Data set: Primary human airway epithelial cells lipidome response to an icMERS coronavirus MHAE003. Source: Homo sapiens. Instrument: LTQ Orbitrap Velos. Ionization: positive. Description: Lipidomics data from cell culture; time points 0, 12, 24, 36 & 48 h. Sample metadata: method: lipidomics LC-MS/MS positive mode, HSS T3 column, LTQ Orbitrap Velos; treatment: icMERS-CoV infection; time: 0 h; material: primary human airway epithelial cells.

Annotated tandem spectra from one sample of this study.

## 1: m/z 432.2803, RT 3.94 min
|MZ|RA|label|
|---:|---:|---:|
|98.984|1||
|100.112|6||
|131.070|2||
|133.086|100|C6H13O3+ (*CCOCCOCCO)|
|155.154|1||
|172.157|2||
|175.097|2||
|177.112|24|C8H17O4+ (*CCOCCOCCOCCO)|
|221.138|3||
|239.149|1||
|283.176|1||
|327.200|2||
|371.227|3||
|415.254|10|C18H39O10+ (loss of NH3)|
Result: Best structure, with high confidence: Nonaethylene glycol, OCCOCCOCCOCCOCCOCCOCCOCCOCCO (C18H38O10, [M+NH4]+). Likely class: Organooxygen compounds.
Chance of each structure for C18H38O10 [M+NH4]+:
- 92% Nonaethylene glycol, OCCOCCOCCOCCOCCOCCOCCOCCOCCO
- 8% none of these

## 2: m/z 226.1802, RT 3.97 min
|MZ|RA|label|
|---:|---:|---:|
|95.086|6|C7H11+ (loss of C6H13NO2)|
|97.101|4|C7H13+ (loss of C6H11NO2)|
|107.086|5|C8H11+ (loss of C5H13NO2)|
|114.091|3|C6H12NO+ (loss of C7H12O)|
|121.101|5|C9H13+ (loss of C4H11NO2)|
|124.112|3|C8H14N+ (loss of C5H10O2)|
|163.148|25|C12H19+ (loss of CH5NO2)|
|173.132|6|C13H17+ (loss of 2 H2O + NH3)|
|180.175|39|C12H22N+ (loss of CH2O2)|
|181.159|12|C12H21O+ (loss of CH3NO)|
|198.185|17|C12H24NO+ (loss of CO)|
|208.169|34|C13H22NO+ (loss of H2O)|
|209.153|4|C13H21O2+ (loss of NH3)|
|226.180|100|C13H24NO2+ (precursor)|
Result: Composition C13H24NO2+; not identified further.

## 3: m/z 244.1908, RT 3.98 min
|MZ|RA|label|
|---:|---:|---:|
|114.092|3||
|132.102|22|C6H14NO2+ (loss of C7H12O)|
|139.076|5||
|146.081|3||
|163.148|9|C12H19+ (loss of CH7NO3)|
|180.175|15|C12H22N+ (loss of CH2O2 + H2O)|
|181.158|5|C12H21O+ (loss of CH5NO2)|
|186.112|5|C9H16NO3+ (loss of C4H10)|
|197.126|3||
|198.185|7|C12H24NO+ (loss of CH2O2)|
|208.170|23|C13H22NO+ (loss of 2 H2O)|
|212.146|5||
|226.180|100|C13H24NO2+ (loss of H2O)|
|227.163|4||
Result: Likely formula C13H25NO3 ([M+H]+, ion C13H26NO3+).

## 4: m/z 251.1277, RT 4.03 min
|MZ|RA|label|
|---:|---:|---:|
|123.080|1||
|125.060|2||
|129.055|1||
|149.060|37|C9H9O2+ (loss of C5H10O2)|
|167.107|2||
|178.086|3||
|205.122|56|C13H17O2+ (loss of CH2O2)|
|233.117|100|C14H17O3+ (loss of H2O)|
|251.126|6|C14H19O4+ (precursor)|
Result: Likely formula C14H18O4 ([M+H]+, ion C14H19O4+). Likely class: Organooxygen compounds.
Chance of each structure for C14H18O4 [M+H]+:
- 22% 5-(4-ethoxyphenyl)-3-methyl-5-oxopentanoic acid, CCOc1ccc(C(=O)CC(C)CC(=O)O)cc1
- 17% 6-(4-ethoxyphenyl)-6-oxohexanoic acid, CCOc1ccc(C(=O)CCCCC(=O)O)cc1
- 61% none of these

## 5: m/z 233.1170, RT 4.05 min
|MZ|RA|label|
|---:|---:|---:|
|121.028|4|C7H5O2+ (loss of C7H12O)|
|149.060|82|C9H9O2+ (loss of C5H8O)|
|177.091|2||
|205.122|100|C13H17O2+ (loss of CO)|
|233.117|54|C14H17O3+ (precursor)|
Result: Composition C14H17O3+; not identified further. Likely class: Organooxygen compounds.

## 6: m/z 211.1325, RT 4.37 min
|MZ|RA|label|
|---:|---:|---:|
|107.086|6|C8H11+ (loss of C4H8O3)|
|109.101|5|C8H13+ (loss of C4H6O3)|
|115.075|5|C6H11O2+ (loss of C6H8O)|
|119.086|7|C9H11+ (loss of C3H8O3)|
|123.080|10|C8H11O+ (loss of C4H8O2)|
|123.117|6|C9H15+ (loss of C3H4O3)|
|139.086|6||
|147.117|32|C11H15+ (loss of CH2O2 + H2O)|
|151.112|100|C10H15O+ (loss of C2H4O2)|
|165.127|13|C11H17O+ (loss of CH2O2)|
|175.112|15|C12H15O+ (loss of 2 H2O)|
|179.118|8||
|193.122|42|C12H17O2+ (loss of H2O)|
|211.132|36|C12H19O3+ (precursor)|
Result: Likely formula C12H18O3 ([M+H]+, ion C12H19O3+).

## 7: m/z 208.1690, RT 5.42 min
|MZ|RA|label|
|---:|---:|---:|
|93.070|7|C7H9+ (loss of C6H13NO)|
|95.086|8|C7H11+ (loss of C6H11NO)|
|96.081|9|C6H10N+ (loss of C7H12O)|
|107.085|13|C8H11+ (loss of C5H11NO)|
|110.096|17|C7H12N+ (loss of C6H10O)|
|121.101|10|C9H13+ (loss of C4H9NO)|
|124.112|25|C8H14N+ (loss of C5H8O)|
|138.128|16|C9H16N+ (loss of C4H6O)|
|149.096|11|C10H13O+ (loss of C3H9N)|
|150.099|9||
|163.148|8|C12H19+ (loss of CH3NO)|
|180.174|100|C12H22N+ (loss of CO)|
|190.158|13|C13H20N+ (loss of H2O)|
|208.168|44|C13H22NO+ (precursor)|
Result: Composition C13H22NO+; not identified further.

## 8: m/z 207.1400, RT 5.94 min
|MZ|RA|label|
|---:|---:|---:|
|123.081|1|C8H11O+ (loss of C5H8O)|
|135.081|2|C9H11O+ (loss of C4H8O)|
|149.060|21|C9H9O2+ (loss of C4H10)|
|149.096|6|C10H13O+ (loss of C3H6O)|
|151.075|4|C9H11O2+ (loss of C4H8)|
|161.096|3|C11H13O+ (loss of C2H6O)|
|161.133|1|C12H17+ (loss of CH2O2)|
|163.112|2|C11H15O+ (loss of C2H4O)|
|165.091|3|C10H13O2+ (loss of C3H6)|
|177.091|2|C11H13O2+ (loss of C2H6)|
|179.107|1|C11H15O2+ (loss of C2H4)|
|189.091|3||
|189.127|3|C13H17O+ (loss of H2O)|
|207.138|100|C13H19O2+ (precursor)|
Result: Composition C13H19O2+; not identified further.

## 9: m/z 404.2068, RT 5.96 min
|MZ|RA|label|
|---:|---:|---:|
|91.054|100|C7H7+|
|97.028|3||
|99.044|4|C5H7O2+|
|105.034|14|C7H5O+|
|107.049|16|C7H7O+|
|111.044|8|C6H7O2+|
|113.060|2||
|127.039|4||
|129.054|18|C6H9O3+|
|147.065|45|C6H11O4+|
|251.090|4||
|253.107|8|C13H17O5+ (loss of C9H13NO)|
|341.138|3||
|359.148|9|C20H23O6+ (loss of C2H7N)|
Result: Composition C22H30NO6+; not identified further.

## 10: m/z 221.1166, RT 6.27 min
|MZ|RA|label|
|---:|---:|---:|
|99.044|100|C5H7O2+ (loss of C8H10O)|
|119.085|2||
|135.080|1||
|147.080|3||
|161.096|2||
|161.133|1||
|163.111|2||
|175.075|3||
|175.112|7|C12H15O+ (loss of CH2O2)|
|179.106|2||
|179.143|1||
|203.106|7|C13H15O2+ (loss of H2O)|
|203.143|1||
|221.117|22|C13H17O3+ (precursor)|
Result: Composition C13H17O3+; not identified further.

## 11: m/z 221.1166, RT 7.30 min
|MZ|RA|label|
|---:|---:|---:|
|121.065|17|C8H9O+ (loss of C5H8O2)|
|135.080|8|C9H11O+ (loss of C4H6O2)|
|149.060|14|C9H9O2+ (loss of C4H8O)|
|149.096|14|C10H13O+ (loss of C3H4O2)|
|151.075|9|C9H11O2+ (loss of C4H6O)|
|163.112|7|C11H15O+ (loss of C2H2O2)|
|165.055|9|C9H9O3+ (loss of C4H8)|
|165.091|8|C10H13O2+ (loss of C3H4O)|
|175.112|13|C12H15O+ (loss of CH2O2)|
|177.091|11|C11H13O2+ (loss of C2H4O)|
|179.070|8|C10H11O3+ (loss of C3H6)|
|193.086|100|C11H13O3+ (loss of C2H4)|
|203.107|43|C13H15O2+ (loss of H2O)|
|221.117|96|C13H17O3+ (precursor)|
Result: Composition C13H17O3+; not identified further.

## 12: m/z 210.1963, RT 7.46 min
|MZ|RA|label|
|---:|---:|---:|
|96.081|4||
|98.096|10|C6H12N+ (loss of C6H12N2)|
|113.107|6|C6H13N2+ (loss of C6H11N)|
|133.101|3||
|136.115|5||
|138.128|33|C9H16N+ (loss of C3H8N2)|
|150.091|4||
|152.108|3||
|153.138|100|C9H17N2+ (loss of C3H7N)|
|164.106|5||
|168.137|3||
|192.135|4||
|192.149|4||
|193.169|9|C12H21N2+ (loss of NH3)|
Result: Likely formula C12H23N3 ([M+H]+, ion C12H24N3+).

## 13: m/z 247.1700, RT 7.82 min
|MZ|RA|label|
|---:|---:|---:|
|107.085|5|C8H11+ (loss of C8H12O2)|
|125.096|5|C8H13O+ (loss of C8H10O)|
|135.080|11|C9H11O+ (loss of C7H12O)|
|147.080|8|C10H11O+ (loss of C6H12O)|
|149.060|71|C9H9O2+ (loss of C7H14)|
|149.096|8|C10H13O+ (loss of C6H10O)|
|173.096|8|C12H13O+ (loss of C4H10O)|
|175.112|5|C12H15O+ (loss of C4H8O)|
|189.127|10|C13H17O+ (loss of C3H6O)|
|191.106|11|C12H15O2+ (loss of C4H8)|
|201.127|18|C14H17O+ (loss of C2H6O)|
|229.122|8||
|229.158|21|C16H21O+ (loss of H2O)|
|247.168|100|C16H23O2+ (precursor)|
Result: Composition C16H23O2+; not identified further.

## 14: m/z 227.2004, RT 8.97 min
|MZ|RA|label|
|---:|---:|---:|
|95.086|43|C7H11+ (loss of C7H16O2)|
|107.086|19|C8H11+ (loss of C6H16O2)|
|109.101|50|C8H13+ (loss of C6H14O2)|
|121.101|36|C9H13+ (loss of C5H14O2)|
|123.117|30|C9H15+ (loss of C5H12O2)|
|125.096|9|C8H13O+ (loss of C6H14O)|
|135.117|34||
|139.112|10|C9H15O+ (loss of C5H12O)|
|149.132|47|C11H17+ (loss of C3H10O2)|
|151.148|95|C11H19+ (loss of C3H8O2)|
|191.179|100|C14H23+ (loss of 2 H2O)|
|209.153|14||
|209.190|10|C14H25O+ (loss of H2O)|
|227.199|68|C14H27O2+ (precursor)|
Result: Composition C14H27O2+; not identified further.

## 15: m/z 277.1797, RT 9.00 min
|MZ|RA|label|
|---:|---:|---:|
|93.070|22|C7H9+ (loss of C10H16O3)|
|109.101|93|C8H13+ (loss of C9H12O3)|
|135.080|17|C9H11O+ (loss of C8H14O2)|
|137.096|26|C9H13O+ (loss of C8H12O2)|
|149.023|27|C8H5O3+ (loss of C9H20)|
|149.060|100|C9H9O2+ (loss of C8H16O)|
|155.107|9|C9H15O2+ (loss of C8H10O)|
|177.091|9|C11H13O2+ (loss of C6H12O)|
|189.127|17|C13H17O+ (loss of C4H8O2)|
|203.070|11||
|215.143|24|C15H19O+ (loss of C2H6O2)|
|217.158|36|C15H21O+ (loss of C2H4O2)|
|259.169|31|C17H23O2+ (loss of H2O)|
|277.178|46|C17H25O3+ (precursor)|
Result: Composition C17H25O3+; not identified further.

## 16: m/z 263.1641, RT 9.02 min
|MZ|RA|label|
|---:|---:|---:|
|99.081|25|C6H11O+ (loss of C10H12O2)|
|113.096|82|C7H13O+ (loss of C9H10O2)|
|123.081|8|C8H11O+ (loss of C8H12O2)|
|135.080|11|C9H11O+ (loss of C7H12O2)|
|141.091|100|C8H13O2+ (loss of C8H10O)|
|149.060|21|C9H9O2+ (loss of C7H14O)|
|165.091|43|C10H13O2+ (loss of C6H10O)|
|177.091|34|C11H13O2+ (loss of C5H10O)|
|191.107|37|C12H15O2+ (loss of C4H8O)|
|193.050|14||
|217.159|8|C15H21O+ (loss of CH2O2)|
|245.117|9||
|245.154|25|C16H21O2+ (loss of H2O)|
|263.164|72|C16H23O3+ (precursor)|
Result: Likely formula C16H22O3 ([M+H]+, ion C16H23O3+).

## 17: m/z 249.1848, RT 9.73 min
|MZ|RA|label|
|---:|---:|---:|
|109.101|8|C8H13+ (loss of C8H12O2)|
|135.080|26|C9H11O+ (loss of C7H14O)|
|147.080|4|C10H11O+ (loss of C6H14O)|
|149.096|11|C10H13O+ (loss of C6H12O)|
|151.075|14|C9H11O2+ (loss of C7H14)|
|163.112|5|C11H15O+ (loss of C5H10O)|
|165.091|3|C10H13O2+ (loss of C6H12)|
|175.112|20|C12H15O+ (loss of C4H10O)|
|179.106|8|C11H15O2+ (loss of C5H10)|
|193.122|11|C12H17O2+ (loss of C4H8)|
|203.143|11|C14H19O+ (loss of C2H6O)|
|231.138|17||
|231.174|9|C16H23O+ (loss of H2O)|
|249.185|100|C16H25O2+ (precursor)|
Result: Likely formula C16H24O2 ([M+H]+, ion C16H25O2+).

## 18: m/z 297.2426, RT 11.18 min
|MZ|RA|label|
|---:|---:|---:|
|95.086|20|C7H11+|
|109.101|70|C8H13+ (loss of C10H20O3)|
|121.101|17|C9H13+ (loss of C9H20O3)|
|123.117|25|C9H15+ (loss of C9H18O3)|
|137.096|31|C9H13O+ (loss of C9H20O2)|
|137.132|15|C10H17+ (loss of C8H16O3)|
|139.112|18|C9H15O+ (loss of C9H18O2)|
|149.132|44|C11H17+ (loss of C7H16O3)|
|175.075|19||
|203.179|21|C15H23+ (loss of C3H10O3)|
|233.226|20|C17H29+ (loss of CH2O2 + H2O)|
|261.221|21|C18H29O+ (loss of 2 H2O)|
|269.081|19||
|279.232|100|C18H31O2+ (loss of H2O)|
Result: Composition C18H33O3+; not identified further.

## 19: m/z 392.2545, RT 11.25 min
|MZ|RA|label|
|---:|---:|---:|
|207.113|5|C11H15N2O2+ (loss of C10H19NO2)|
|224.139|3||
|290.186|2||
|308.197|100|C16H26N3O3+ (loss of C5H8O)|
|374.243|41|C21H32N3O3+ (loss of H2O)|
|392.254|21|C21H34N3O4+ (precursor)|
Result: Likely formula C21H33N3O4 ([M+H]+, ion C21H34N3O4+). Likely class: Benzene and substituted derivatives.
Chance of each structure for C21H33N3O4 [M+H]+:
- 4% CC(C)(C)C(=O)Nc1cc(NC(=O)C(C)(C)C)c(O)c(NC(=O)C(C)(C)C)c1 (in silico)
- 4% CC(C)CC(=O)Nc1cc(NC(=O)CC(C)C)c(O)c(NC(=O)CC(C)C)c1 (in silico)
- 3% CCCCC(=O)Nc1cc(NC(=O)CCCC)c(O)c(NC(=O)CCCC)c1 (in silico)
- 89% none of these

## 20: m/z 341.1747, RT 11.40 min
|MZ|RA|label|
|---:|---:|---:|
|121.028|7|C7H5O2+|
|147.080|2||
|149.023|4|C8H5O3+ (loss of C13H20O)|
|149.060|52|C9H9O2+ (loss of C12H16O2)|
|159.080|1||
|163.075|5|C10H11O2+ (loss of C11H14O2)|
|165.091|2||
|177.091|64|C11H13O2+ (loss of C10H12O2)|
|191.066|3||
|191.107|100|C12H15O2+ (loss of C9H10O2)|
|193.049|4||
|219.101|73|C13H15O3+ (loss of C8H10O)|
|281.153|4||
|323.164|5|C21H23O3+ (loss of H2O)|
Result: Composition C21H25O4+; not identified further. Likely class: Organooxygen compounds.

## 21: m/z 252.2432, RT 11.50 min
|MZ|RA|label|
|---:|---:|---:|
|96.081|1||
|98.097|5|C6H12N+ (loss of C9H18N2)|
|99.092|1||
|113.107|2||
|126.128|1||
|138.128|10|C9H16N+ (loss of C6H14N2)|
|140.143|100|C9H18N+ (loss of C6H12N2)|
|153.138|47|C9H17N2+ (loss of C6H13N)|
|155.154|5|C9H19N2+ (loss of C6H11N)|
|180.174|14|C12H22N+ (loss of C3H8N2)|
|195.185|18|C12H23N2+ (loss of C3H7N)|
|234.158|1||
|235.216|2||
Result: Likely formula C15H29N3 ([M+H]+, ion C15H30N3+).

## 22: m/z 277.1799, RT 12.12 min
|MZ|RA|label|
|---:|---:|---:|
|95.086|11|C7H11+ (loss of C10H14O3)|
|109.101|10|C8H13+ (loss of C9H12O3)|
|135.117|5|C10H15+ (loss of C7H10O3)|
|137.096|15|C9H13O+ (loss of C8H12O2)|
|149.060|53|C9H9O2+ (loss of C8H16O)|
|149.096|4|C10H13O+ (loss of C7H12O2)|
|155.107|59|C9H15O2+ (loss of C8H10O)|
|163.075|5|C10H11O2+ (loss of C7H14O)|
|203.106|4|C13H15O2+ (loss of C4H10O)|
|219.138|7|C14H19O2+ (loss of C3H6O)|
|221.117|37|C13H17O3+ (loss of C4H8)|
|259.169|22|C17H23O2+ (loss of H2O)|
|259.205|5||
|277.179|100|C17H25O3+ (precursor)|
Result: Composition C17H25O3+; not identified further.

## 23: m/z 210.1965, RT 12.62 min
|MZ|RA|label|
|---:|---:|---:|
|96.081|3||
|98.096|14|C6H12N+ (loss of C6H12N2)|
|113.107|10|C6H13N2+ (loss of C6H11N)|
|128.106|2||
|136.112|3||
|138.128|40|C9H16N+ (loss of C3H8N2)|
|148.112|4||
|149.120|2||
|150.091|5||
|150.128|2||
|153.138|100|C9H17N2+ (loss of C3H7N)|
|164.106|4||
|192.138|2||
|193.169|9|C12H21N2+ (loss of NH3)|
Result: Likely formula C12H23N3 ([M+H]+, ion C12H24N3+).

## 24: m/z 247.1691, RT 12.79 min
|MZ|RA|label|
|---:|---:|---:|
|121.065|7|C8H9O+ (loss of C8H14O)|
|125.096|9|C8H13O+ (loss of C8H10O)|
|135.081|7|C9H11O+ (loss of C7H12O)|
|149.060|24|C9H9O2+ (loss of C7H14)|
|149.096|12|C10H13O+ (loss of C6H10O)|
|163.076|7|C10H11O2+ (loss of C6H12)|
|173.096|9|C12H13O+ (loss of C4H10O)|
|175.112|9|C12H15O+ (loss of C4H8O)|
|177.091|100|C11H13O2+ (loss of C5H10)|
|191.107|17|C12H15O2+ (loss of C4H8)|
|201.127|16|C14H17O+ (loss of C2H6O)|
|203.143|13|C14H19O+ (loss of C2H4O)|
|229.159|25|C16H21O+ (loss of H2O)|
|247.169|100|C16H23O2+ (precursor)|
Result: Composition C16H23O2+; not identified further.

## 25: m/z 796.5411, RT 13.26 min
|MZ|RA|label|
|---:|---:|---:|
|121.065|22|C8H9O+|
|131.070|12|C6H11O3+|
|133.086|100|C6H13O3+|
|147.080|18|C10H11O+|
|149.096|8|C10H13O+|
|165.091|20|C10H13O2+|
|175.096|7|C8H15O4+|
|177.112|22|C8H17O4+|
|191.106|6|C12H15O2+|
|209.117|6|C12H17O3+|
|233.190|59|C16H25O+|
|259.206|6|C18H27O+|
|277.216|76|C18H29O2+|
|321.242|5|C20H33O3+|
Result: Likely formula C40H74O14 ([M+NH4]+, ion C40H78NO14+).
Chance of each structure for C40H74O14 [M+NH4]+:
- 46% Triton X-100.13, CC(C)(C)CC(C)(C)c1ccc(OCCOCCOCCOCCOCCOCCOCCOCCOCCOCCOCCOCCOCCO)cc1
- 13% CCCCCCCCc1ccc(OCCOCCOCCOCCOCCOCCOCCOCCOCCOCCOCCOCCOCCO)cc1
- 41% none of these

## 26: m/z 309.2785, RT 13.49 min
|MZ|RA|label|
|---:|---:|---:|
|95.086|40|C7H11+|
|109.101|100|C8H13+|
|111.117|14|C8H15+ (loss of C12H22O2)|
|113.060|18|C6H9O2+ (loss of C14H28)|
|121.101|15|C9H13+ (loss of C11H24O2)|
|123.117|50|C9H15+ (loss of C11H22O2)|
|135.117|19|C10H15+ (loss of C10H22O2)|
|137.096|14|C9H13O+ (loss of C11H24O)|
|137.132|31|C10H17+ (loss of C10H20O2)|
|149.133|31|C11H17+ (loss of C9H20O2)|
|151.148|36|C11H19+ (loss of C9H18O2)|
|163.148|17|C12H19+ (loss of C8H18O2)|
|233.226|16|C17H29+ (loss of C3H8O2)|
|291.231|14||
Result: Composition C20H37O2+; not identified further.

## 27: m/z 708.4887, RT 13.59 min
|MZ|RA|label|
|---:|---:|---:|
|121.065|19|C8H9O+|
|131.070|10|C6H11O3+|
|133.086|100|C6H13O3+|
|147.080|15|C10H11O+|
|149.096|5|C10H13O+|
|165.091|23|C10H13O2+|
|175.096|7|C8H15O4+|
|177.112|24|C8H17O4+|
|191.106|6|C12H15O2+|
|209.117|9|C12H17O3+|
|233.190|47|C16H25O+|
|259.206|9|C18H27O+|
|277.216|80|C18H29O2+|
|321.242|7|C20H33O3+|
Result: Likely formula C36H66O12 ([M+NH4]+, ion C36H70NO12+).
Chance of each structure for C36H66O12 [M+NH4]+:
- 44% Octoxynol-11, CC(C)(C)CC(C)(C)c1ccc(OCCOCCOCCOCCOCCOCCOCCOCCOCCOCCOCCO)cc1
- 20% CCCCCCCCc1ccc(OCCOCCOCCOCCOCCOCCOCCOCCOCCOCCOCCO)cc1
- 36% none of these

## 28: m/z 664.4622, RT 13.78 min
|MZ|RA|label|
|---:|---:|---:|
|121.065|21|C8H9O+|
|131.070|8|C6H11O3+|
|133.086|100|C6H13O3+|
|147.080|15|C10H11O+|
|165.091|24|C10H13O2+|
|177.112|26|C8H17O4+|
|191.107|7|C12H15O2+|
|209.117|9|C12H17O3+|
|233.190|46|C16H25O+|
|259.205|7|C18H27O+|
|277.216|81|C18H29O2+|
|321.242|8|C20H33O3+|
|496.269|7||
|552.332|6||
Result: Likely formula C34H62O11 ([M+NH4]+, ion C34H66NO11+). Likely class: Benzene and substituted derivatives.
Chance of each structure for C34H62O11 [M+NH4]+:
- 47% Oxtoxynol-10, CC(C)(C)CC(C)(C)c1ccc(OCCOCCOCCOCCOCCOCCOCCOCCOCCOCCO)cc1
- 9% CCCCCCCCc1ccc(OCCOCCOCCOCCOCCOCCOCCOCCOCCOCCO)cc1
- 3% CCCCCC(C)(C)c1ccc(OCCOCCOCCOCCOCCOCCOCCOCCOCCOCCO)cc1
- 41% none of these

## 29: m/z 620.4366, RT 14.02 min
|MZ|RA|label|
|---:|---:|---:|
|121.065|21|C8H9O+|
|131.070|7|C6H11O3+|
|133.086|100|C6H13O3+|
|147.080|13|C10H11O+|
|165.091|30|C10H13O2+|
|177.112|27|C8H17O4+|
|191.107|7|C12H15O2+|
|209.117|13|C12H17O3+|
|233.190|43|C16H25O+|
|259.206|7|C18H27O+|
|277.216|84|C18H29O2+|
|321.242|9|C20H33O3+|
|491.285|6|C24H43O10+ (loss of C8H19N)|
|603.411|5|C32H59O10+ (loss of NH3)|
Result: Likely formula C32H58O10 ([M+NH4]+, ion C32H62NO10+). Likely class: Benzene and substituted derivatives.
Chance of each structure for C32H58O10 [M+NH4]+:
- 44% Igepal CA, CC(C)(C)CC(C)(C)c1ccc(OCCOCCOCCOCCOCCOCCOCCOCCOCCO)cc1
- 14% CCCCCCCCc1ccc(OCCOCCOCCOCCOCCOCCOCCOCCOCCO)cc1
- 42% none of these

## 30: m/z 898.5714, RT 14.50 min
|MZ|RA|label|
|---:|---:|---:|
|103.039|100|C4H7O3+|
|117.091|2||
|121.065|7|C8H9O+|
|133.086|6|C6H13O3+|
|147.065|8|C6H11O4+|
|147.081|7|C10H11O+|
|149.096|3||
|165.091|5|C10H13O2+|
|191.094|2||
|191.105|2||
|233.190|20|C16H25O+|
|235.118|3||
|259.206|2||
|277.216|21|C18H29O2+|
Result: Likely formula C44H80O17 ([M+NH4]+, ion C44H84NO17+).
Chance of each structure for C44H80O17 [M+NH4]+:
- 26% CCCCCCCCc1ccc(OCCOCCOCCOCCOCCOCCOCCOCCOCCOCCOCCOCCOCCOCCOCC(=O)O)cc1
- 9% CC(C)(C)CC(C)(C)c1ccc(OCCOCCOCCOCCOCCOCCOCCOCCOCCOCCOCCOCCOCCOCCOCC(=O)O)cc1 (in silico)
- 65% none of these
